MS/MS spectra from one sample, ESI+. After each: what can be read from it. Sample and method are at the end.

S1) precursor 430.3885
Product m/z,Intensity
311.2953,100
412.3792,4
Composition C25H52NO4+; not identified further. It comes off at 4845 s. Energy setting: 35.
Annotated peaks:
311.2953 = C20H39O2+

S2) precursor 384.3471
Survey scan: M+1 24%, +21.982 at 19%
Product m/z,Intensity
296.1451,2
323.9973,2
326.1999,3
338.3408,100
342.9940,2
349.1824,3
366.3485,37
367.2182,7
Composition C23H46NO3+; not identified further. It comes off at 5290 s. Energy setting: 35.
Annotated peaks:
338.3408 = C22H44NO+ loss of CH2O2

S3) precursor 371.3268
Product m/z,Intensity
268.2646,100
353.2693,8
Composition C21H43N2O3+; not identified further. It comes off at 4433 s. Energy setting: 35.
Annotated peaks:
268.2646 = C17H34NO+

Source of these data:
Acquired on: LTQ-FT (Thermo Fisher Scientific)
Run details: blank injection
Title: LC-MS analysis of parsley
Accession: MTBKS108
